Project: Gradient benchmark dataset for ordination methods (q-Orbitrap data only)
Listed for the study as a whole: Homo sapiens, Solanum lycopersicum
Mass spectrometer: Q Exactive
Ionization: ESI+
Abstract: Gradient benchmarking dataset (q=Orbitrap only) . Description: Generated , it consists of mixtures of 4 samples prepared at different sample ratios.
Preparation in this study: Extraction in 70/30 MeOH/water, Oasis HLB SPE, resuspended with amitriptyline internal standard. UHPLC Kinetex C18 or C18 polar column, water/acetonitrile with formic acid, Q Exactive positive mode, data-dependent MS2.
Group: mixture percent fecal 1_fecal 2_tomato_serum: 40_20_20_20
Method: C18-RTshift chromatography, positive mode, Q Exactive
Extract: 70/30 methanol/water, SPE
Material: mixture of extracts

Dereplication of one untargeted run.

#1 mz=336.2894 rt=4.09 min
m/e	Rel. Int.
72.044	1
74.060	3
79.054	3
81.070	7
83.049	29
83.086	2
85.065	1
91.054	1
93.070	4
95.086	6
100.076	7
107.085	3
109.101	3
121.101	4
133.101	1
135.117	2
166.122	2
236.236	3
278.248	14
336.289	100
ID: The ion is C21H38NO2+.
Peak assignments: 72.044 C3H6NO+; 74.060 C3H8NO+; 79.054 C6H7+; 81.070 C6H9+; 83.049 C5H7O+; 83.086 C6H11+; 85.065 C5H9O+; 91.054 C7H7+; 93.070 C7H9+; 95.086 C7H11+; 100.076 C5H10NO+; 107.085 C8H11+; 109.101 C8H13+; 166.122 C10H16NO+; 236.236 C16H30N+; 278.248 C18H32NO+ (loss of C3H6O); 336.289 C21H38NO2+ precursor

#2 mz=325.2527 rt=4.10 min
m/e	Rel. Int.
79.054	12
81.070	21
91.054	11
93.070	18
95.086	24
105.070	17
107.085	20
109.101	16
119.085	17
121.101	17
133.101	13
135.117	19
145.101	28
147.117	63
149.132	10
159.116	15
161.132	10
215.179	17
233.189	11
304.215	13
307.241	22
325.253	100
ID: The ion is C23H33O+.
Peak assignments: 79.054 C6H7+; 81.070 C6H9+; 91.054 C7H7+; 93.070 C7H9+; 95.086 C7H11+; 105.070 C8H9+; 107.085 C8H11+; 109.101 C8H13+; 119.085 C9H11+; 145.101 C11H13+; 147.117 C11H15+; 149.132 C11H17+; 159.116 C12H15+; 161.132 C12H17+; 215.179 C16H23+; 233.189 C16H25O+ (loss of C7H8); 307.241 C23H31+ (loss of H2O); 325.253 C23H33O+ precursor

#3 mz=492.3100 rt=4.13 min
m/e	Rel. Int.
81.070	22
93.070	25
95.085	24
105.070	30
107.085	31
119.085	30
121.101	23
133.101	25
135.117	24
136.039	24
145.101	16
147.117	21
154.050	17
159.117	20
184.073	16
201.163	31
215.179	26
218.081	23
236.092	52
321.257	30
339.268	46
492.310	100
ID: Level 3: LPC 16:2 | C24H46NO7P | [M+H]+.
Peak assignments: 81.070 C6H9+; 93.070 C7H9+; 95.085 C7H11+; 105.070 C8H9+; 107.085 C8H11+; 119.085 C9H11+; 136.039 C7H6NO2+; 145.101 C11H13+; 147.117 C11H15+; 154.050 C7H8NO3+; 159.117 C12H15+; 184.073 C5H15NO4P+; 201.163 C15H21+; 215.179 C16H23+; 218.081 C12H12NO3+; 236.092 C12H14NO4+; 492.310 C24H47NO7P+ precursor

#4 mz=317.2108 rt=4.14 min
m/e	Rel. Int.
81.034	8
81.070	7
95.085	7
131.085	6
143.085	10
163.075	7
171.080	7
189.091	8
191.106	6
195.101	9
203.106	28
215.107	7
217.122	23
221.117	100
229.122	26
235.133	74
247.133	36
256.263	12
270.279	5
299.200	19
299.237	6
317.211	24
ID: The ion is C20H29O3+. May be an in-source fragment.
Peak assignments: 81.034 C5H5O+; 81.070 C6H9+; 95.085 C7H11+; 131.085 C10H11+; 143.085 C11H11+; 163.075 C10H11O2+; 171.080 C12H11O+; 189.091 C12H13O2+; 191.106 C12H15O2+; 195.101 C11H15O3+; 203.106 C13H15O2+; 215.107 C14H15O2+; 217.122 C14H17O2+; 221.117 C13H17O3+ (loss of C7H12); 229.122 C15H17O2+ (loss of C5H12O); 235.133 C14H19O3+ (loss of C6H10); 247.133 C15H19O3+ (loss of C5H10); 299.200 C20H27O2+ (loss of H2O); 317.211 C20H29O3+ precursor

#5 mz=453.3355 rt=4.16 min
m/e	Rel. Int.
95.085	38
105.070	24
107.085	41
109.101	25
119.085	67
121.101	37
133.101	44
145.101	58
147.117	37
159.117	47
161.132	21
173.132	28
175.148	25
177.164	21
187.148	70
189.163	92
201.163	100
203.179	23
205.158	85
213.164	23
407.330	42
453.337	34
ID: The ion is C30H45O3+.
Peak assignments: 95.085 C7H11+; 105.070 C8H9+; 107.085 C8H11+; 109.101 C8H13+; 119.085 C9H11+; 145.101 C11H13+; 147.117 C11H15+; 159.117 C12H15+; 161.132 C12H17+; 173.132 C13H17+; 175.148 C13H19+; 177.164 C13H21+; 187.148 C14H19+; 189.163 C14H21+; 201.163 C15H21+; 203.179 C15H23+; 205.158 C14H21O+; 213.164 C16H21+; 407.330 C29H43O+ (loss of CH2O2); 453.337 C30H45O3+ precursor

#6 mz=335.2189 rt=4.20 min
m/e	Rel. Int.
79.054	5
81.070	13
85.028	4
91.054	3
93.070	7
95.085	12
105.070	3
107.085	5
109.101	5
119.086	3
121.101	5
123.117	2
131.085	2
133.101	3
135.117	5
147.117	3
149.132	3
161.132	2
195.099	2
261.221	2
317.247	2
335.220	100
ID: C18H32NaO4+; most likely C18H32O4 as [M+Na]+. No structure assigned.
Peak assignments: 79.054 C6H7+; 81.070 C6H9+; 85.028 C4H5O2+; 91.054 C7H7+; 93.070 C7H9+; 95.085 C7H11+; 105.070 C8H9+; 107.085 C8H11+; 109.101 C8H13+; 119.086 C9H11+; 131.085 C10H11+; 147.117 C11H15+; 149.132 C11H17+; 161.132 C12H17+; 195.099 C9H16NaO3+; 261.221 C18H29O+ (loss of H3NaO3); 335.220 C18H32NaO4+ precursor

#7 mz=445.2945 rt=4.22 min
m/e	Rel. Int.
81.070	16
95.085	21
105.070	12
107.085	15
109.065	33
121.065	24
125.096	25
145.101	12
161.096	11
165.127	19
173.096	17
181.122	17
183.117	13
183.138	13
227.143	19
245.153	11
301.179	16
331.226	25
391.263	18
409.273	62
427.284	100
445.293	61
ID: C27H41O5+; most likely C27H40O5 as [M+H]+. No structure assigned.
Ranked candidates for C27H40O5 [M+H]+: 19% CC1CCC2(OC1)OC1CC3C4CCC5=CC(O)C(O)CC5(C)C4CC(=O)C3(C)C1C2C; 5% CC1CCC2(OC1)OC1CC3C4CCC5CC(O)(O)CCC5(C)C4=CC(=O)C3(C)C1C2C; 76% something else
Peak assignments: 81.070 C6H9+; 95.085 C7H11+; 105.070 C8H9+; 107.085 C8H11+; 109.065 C7H9O+; 121.065 C8H9O+; 125.096 C8H13O+; 145.101 C11H13+; 161.096 C11H13O+; 165.127 C11H17O+; 173.096 C12H13O+; 181.122 C11H17O2+; 183.117 C14H15+; 183.138 C11H19O2+; 227.143 C16H19O+; 245.153 C16H21O2+; 301.179 C19H25O3+; 331.226 C21H31O3+; 391.263 C27H35O2+ (loss of 3 H2O); 409.273 C27H37O3+ (loss of 2 H2O); 427.284 C27H39O4+ (loss of H2O); 445.293 C27H41O5+ precursor

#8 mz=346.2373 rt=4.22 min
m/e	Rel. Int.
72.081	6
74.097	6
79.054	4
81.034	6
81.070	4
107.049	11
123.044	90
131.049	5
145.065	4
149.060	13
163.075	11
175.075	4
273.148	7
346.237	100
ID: The ion is C21H32NO3+. Class: Phenols.
Peak assignments: 72.081 C4H10N+; 74.097 C4H12N+; 79.054 C6H7+; 81.034 C5H5O+; 81.070 C6H9+; 107.049 C7H7O+; 123.044 C7H7O2+; 131.049 C9H7O+; 145.065 C10H9O+; 149.060 C9H9O2+; 163.075 C10H11O2+; 175.075 C11H11O2+; 273.148 C17H21O3+ (loss of C4H11N); 346.237 C21H32NO3+ precursor

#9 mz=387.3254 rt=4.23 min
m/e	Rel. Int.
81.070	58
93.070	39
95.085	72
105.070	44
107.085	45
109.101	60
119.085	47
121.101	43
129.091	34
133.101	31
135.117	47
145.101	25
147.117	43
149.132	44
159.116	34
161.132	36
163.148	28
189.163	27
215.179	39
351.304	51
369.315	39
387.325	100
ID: The ion is C26H43O2+.
Peak assignments: 81.070 C6H9+; 93.070 C7H9+; 95.085 C7H11+; 105.070 C8H9+; 107.085 C8H11+; 109.101 C8H13+; 119.085 C9H11+; 129.091 C7H13O2+; 145.101 C11H13+; 147.117 C11H15+; 149.132 C11H17+; 159.116 C12H15+; 161.132 C12H17+; 163.148 C12H19+; 189.163 C14H21+; 215.179 C16H23+; 351.304 C26H39+ (loss of 2 H2O); 369.315 C26H41O+ (loss of H2O); 387.325 C26H43O2+ precursor

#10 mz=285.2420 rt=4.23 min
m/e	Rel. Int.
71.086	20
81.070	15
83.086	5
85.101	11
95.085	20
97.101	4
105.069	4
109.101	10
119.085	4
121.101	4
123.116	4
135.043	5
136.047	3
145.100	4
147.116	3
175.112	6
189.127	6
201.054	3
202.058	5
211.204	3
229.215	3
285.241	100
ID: The ion is C17H33O3+.
Peak assignments: 71.086 C5H11+; 81.070 C6H9+; 83.086 C6H11+; 85.101 C6H13+; 95.085 C7H11+; 97.101 C7H13+; 105.069 C8H9+; 109.101 C8H13+; 119.085 C9H11+; 145.100 C11H13+; 147.116 C11H15+; 229.215 C14H29O2+ (loss of C3H4O); 285.241 C17H33O3+ precursor

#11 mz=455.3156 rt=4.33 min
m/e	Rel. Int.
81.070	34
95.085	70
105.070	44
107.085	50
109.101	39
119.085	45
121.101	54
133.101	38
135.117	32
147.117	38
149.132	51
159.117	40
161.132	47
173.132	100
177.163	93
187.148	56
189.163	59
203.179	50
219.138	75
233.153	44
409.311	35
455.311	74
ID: Unassigned.

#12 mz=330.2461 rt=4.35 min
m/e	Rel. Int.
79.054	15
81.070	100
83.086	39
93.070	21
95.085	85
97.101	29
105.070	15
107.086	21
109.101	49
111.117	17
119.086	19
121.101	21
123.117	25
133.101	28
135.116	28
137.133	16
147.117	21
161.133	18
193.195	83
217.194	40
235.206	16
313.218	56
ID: Formula C18H35NO2S ([M+H]+), rings plus double bonds: 2. No structure assigned.
Peak assignments: 79.054 C6H7+; 81.070 C6H9+; 83.086 C6H11+; 93.070 C7H9+; 95.085 C7H11+; 97.101 C7H13+; 105.070 C8H9+; 107.086 C8H11+; 109.101 C8H13+; 111.117 C8H15+; 119.086 C9H11+; 137.133 C10H17+; 147.117 C11H15+; 161.133 C12H17+; 193.195 C14H25+; 217.194 C16H25+; 235.206 C16H27O+ (loss of C2H9NOS)

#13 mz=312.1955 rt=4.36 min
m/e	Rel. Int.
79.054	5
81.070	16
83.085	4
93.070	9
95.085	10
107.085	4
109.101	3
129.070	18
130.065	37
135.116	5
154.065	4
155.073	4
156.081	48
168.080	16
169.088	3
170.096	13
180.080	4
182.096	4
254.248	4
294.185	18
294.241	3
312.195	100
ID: The ion is C20H26NO2+.
Peak assignments: 79.054 C6H7+; 81.070 C6H9+; 83.085 C6H11+; 93.070 C7H9+; 95.085 C7H11+; 107.085 C8H11+; 109.101 C8H13+; 129.070 C10H9+; 130.065 C9H8N+; 154.065 C11H8N+; 156.081 C11H10N+; 168.080 C12H10N+; 170.096 C12H12N+; 180.080 C13H10N+; 182.096 C13H12N+; 294.185 C20H24NO+ (loss of H2O); 312.195 C20H26NO2+ precursor

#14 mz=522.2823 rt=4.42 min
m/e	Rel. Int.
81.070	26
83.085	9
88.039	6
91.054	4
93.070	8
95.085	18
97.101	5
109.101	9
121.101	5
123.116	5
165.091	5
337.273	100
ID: The ion is C24H45NO9P+.
Peak assignments: 81.070 C6H9+; 83.085 C6H11+; 88.039 C3H6NO2+; 91.054 C7H7+; 93.070 C7H9+; 95.085 C7H11+; 97.101 C7H13+; 109.101 C8H13+; 165.091 C10H13O2+; 337.273 C21H37O3+

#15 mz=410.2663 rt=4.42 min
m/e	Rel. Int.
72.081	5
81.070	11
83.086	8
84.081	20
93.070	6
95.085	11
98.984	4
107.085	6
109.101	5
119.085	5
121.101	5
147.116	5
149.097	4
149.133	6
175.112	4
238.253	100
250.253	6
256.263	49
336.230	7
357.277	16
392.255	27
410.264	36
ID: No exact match. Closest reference: LPE O-18:2 ([M+H]+ 464.3136), shifted by -54.0470 (-C4H6). Formula C19H40NO6P, [M+H]+. The link is tentative.
Peak assignments: 81.070 C6H9+; 83.086 C6H11+; 84.081 C5H10N+; 93.070 C7H9+; 95.085 C7H11+; 98.984 H4O4P+; 107.085 C8H11+; 109.101 C8H13+; 149.133 C11H17+; 238.253 C16H32N+; 256.263 C16H34NO+; 336.230 C16H35NO4P+ (loss of C3H6O2); 392.255 C19H39NO5P+ (loss of H2O); 410.264 C19H41NO6P+ precursor

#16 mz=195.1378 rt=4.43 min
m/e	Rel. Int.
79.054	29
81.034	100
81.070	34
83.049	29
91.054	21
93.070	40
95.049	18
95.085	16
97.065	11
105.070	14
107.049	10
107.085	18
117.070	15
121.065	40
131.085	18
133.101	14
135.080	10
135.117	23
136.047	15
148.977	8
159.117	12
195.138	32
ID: The ion is C12H19O2+.
Peak assignments: 79.054 C6H7+; 81.034 C5H5O+; 81.070 C6H9+; 83.049 C5H7O+; 91.054 C7H7+; 93.070 C7H9+; 95.049 C6H7O+; 95.085 C7H11+; 97.065 C6H9O+ (loss of C6H10O); 105.070 C8H9+ (loss of C4H10O2); 107.049 C7H7O+ (loss of C5H12O); 107.085 C8H11+ (loss of C4H8O2); 117.070 C9H9+ (loss of C3H10O2); 121.065 C8H9O+ (loss of C4H10O); 131.085 C10H11+ (loss of C2H8O2); 135.080 C9H11O+ (loss of C3H8O); 159.117 C12H15+ (loss of 2 H2O); 195.138 C12H19O2+ precursor

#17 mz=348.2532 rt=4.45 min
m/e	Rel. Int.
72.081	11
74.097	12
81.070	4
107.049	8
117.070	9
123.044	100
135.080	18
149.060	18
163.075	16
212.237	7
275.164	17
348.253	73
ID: The ion is C21H34NO3+.
Peak assignments: 72.081 C4H10N+; 74.097 C4H12N+; 81.070 C6H9+; 107.049 C7H7O+; 117.070 C9H9+; 123.044 C7H7O2+; 135.080 C9H11O+; 149.060 C9H9O2+; 163.075 C10H11O2+; 212.237 C14H30N+; 275.164 C17H23O3+ (loss of C4H11N); 348.253 C21H34NO3+ precursor

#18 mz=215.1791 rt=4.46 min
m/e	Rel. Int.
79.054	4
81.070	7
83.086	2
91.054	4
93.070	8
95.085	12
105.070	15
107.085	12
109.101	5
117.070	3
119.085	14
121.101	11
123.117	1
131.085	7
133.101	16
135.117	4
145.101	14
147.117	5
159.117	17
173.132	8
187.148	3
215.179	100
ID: The ion is C16H23+.
Peak assignments: 79.054 C6H7+; 81.070 C6H9+; 83.086 C6H11+; 91.054 C7H7+; 93.070 C7H9+; 95.085 C7H11+; 105.070 C8H9+; 107.085 C8H11+; 109.101 C8H13+; 117.070 C9H9+ (loss of C7H14); 119.085 C9H11+ (loss of C7H12); 131.085 C10H11+ (loss of C6H12); 145.101 C11H13+ (loss of C5H10); 147.117 C11H15+ (loss of C5H8); 159.117 C12H15+ (loss of C4H8); 173.132 C13H17+ (loss of C3H6); 187.148 C14H19+ (loss of C2H4); 215.179 C16H23+ precursor

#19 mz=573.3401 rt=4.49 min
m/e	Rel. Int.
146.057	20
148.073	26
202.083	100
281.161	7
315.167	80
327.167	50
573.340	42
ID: No annotation.

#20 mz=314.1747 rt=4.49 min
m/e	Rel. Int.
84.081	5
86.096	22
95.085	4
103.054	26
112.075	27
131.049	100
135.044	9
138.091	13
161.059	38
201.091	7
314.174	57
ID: The ion is C19H24NO3+. Class: Benzodioxoles.
Peak assignments: 84.081 C5H10N+; 86.096 C5H12N+; 95.085 C7H11+; 103.054 C8H7+; 112.075 C6H10NO+; 131.049 C9H7O+; 135.044 C8H7O2+; 138.091 C8H12NO+; 161.059 C10H9O2+; 201.091 C13H13O2+; 314.174 C19H24NO3+ precursor

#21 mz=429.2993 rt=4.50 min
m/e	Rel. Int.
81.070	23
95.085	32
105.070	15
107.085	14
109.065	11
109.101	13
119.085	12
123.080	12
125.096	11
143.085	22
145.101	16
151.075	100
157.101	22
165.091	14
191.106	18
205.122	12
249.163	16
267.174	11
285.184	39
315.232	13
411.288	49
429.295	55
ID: Unassigned.

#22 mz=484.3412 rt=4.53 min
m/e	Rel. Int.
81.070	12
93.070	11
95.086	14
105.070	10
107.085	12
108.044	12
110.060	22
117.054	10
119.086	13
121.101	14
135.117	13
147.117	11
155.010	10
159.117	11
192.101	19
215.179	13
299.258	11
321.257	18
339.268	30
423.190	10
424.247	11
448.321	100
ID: C30H46NO4+; most likely C30H45NO4 as [M+H]+. No structure assigned. Class: Steroids and steroid derivatives.
Ranked candidates for C30H45NO4 [M+H]+: 13% CC(CCC(=O)Nc1ccccc1O)C1CCC2C3CCC4CC(O)CCC4(C)C3CC(O)C12C (in silico); 87% something else
Peak assignments: 81.070 C6H9+; 93.070 C7H9+; 95.086 C7H11+; 105.070 C8H9+; 107.085 C8H11+; 108.044 C6H6NO+; 110.060 C6H8NO+; 117.054 C5H9O3+; 119.086 C9H11+; 147.117 C11H15+; 159.117 C12H15+; 192.101 C11H14NO2+; 215.179 C16H23+; 299.258 C18H35O3+; 321.257 C24H33+; 339.268 C24H35O+; 448.321 C30H42NO2+ (loss of 2 H2O)

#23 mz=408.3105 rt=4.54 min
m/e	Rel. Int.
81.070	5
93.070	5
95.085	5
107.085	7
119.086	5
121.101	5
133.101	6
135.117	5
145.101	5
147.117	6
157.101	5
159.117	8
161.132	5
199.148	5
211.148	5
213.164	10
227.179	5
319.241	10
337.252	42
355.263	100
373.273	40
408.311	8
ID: The ion is C24H42NO4+. Class: Steroids and steroid derivatives.
Peak assignments: 81.070 C6H9+; 93.070 C7H9+; 95.085 C7H11+; 107.085 C8H11+; 119.086 C9H11+; 145.101 C11H13+; 147.117 C11H15+; 157.101 C12H13+; 159.117 C12H15+; 161.132 C12H17+; 199.148 C15H19+; 211.148 C16H19+; 213.164 C16H21+; 319.241 C24H31+ (loss of H11NO4); 337.252 C24H33O+ (loss of H9NO3); 355.263 C24H35O2+ (loss of 2 H2O + NH3); 373.273 C24H37O3+ (loss of H2O + NH3); 408.311 C24H42NO4+ precursor

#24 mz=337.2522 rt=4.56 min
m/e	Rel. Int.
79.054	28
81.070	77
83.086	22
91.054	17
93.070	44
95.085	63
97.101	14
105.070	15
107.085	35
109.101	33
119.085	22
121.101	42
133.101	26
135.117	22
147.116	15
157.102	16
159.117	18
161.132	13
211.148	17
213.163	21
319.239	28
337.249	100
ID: No annotation.

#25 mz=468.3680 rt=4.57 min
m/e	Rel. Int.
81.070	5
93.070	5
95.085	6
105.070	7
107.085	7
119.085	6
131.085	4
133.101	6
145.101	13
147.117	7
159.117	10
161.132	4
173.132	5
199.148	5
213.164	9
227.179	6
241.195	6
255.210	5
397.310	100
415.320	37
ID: C27H46O5, seen as [M+NH4]+. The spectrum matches trihydroxycholestanoic acid, CC(CCCC(C)C1CCC2C3C(O)CC4CC(O)CCC4(C)C3CC(O)C12C)C(=O)O (MSI level 2).
Peak assignments: 81.070 C6H9+; 93.070 C7H9+; 95.085 C7H11+; 105.070 C8H9+; 107.085 C8H11+; 119.085 C9H11+; 131.085 C10H11+; 145.101 C11H13+; 147.117 C11H15+; 159.117 C12H15+; 161.132 C12H17+; 173.132 C13H17+; 199.148 C15H19+; 213.164 C16H21+; 227.179 C17H23+; 241.195 C18H25+; 255.210 C19H27+; 397.310 C27H41O2+ (loss of H9NO3); 415.320 C27H43O3+ (loss of 2 H2O + NH3)
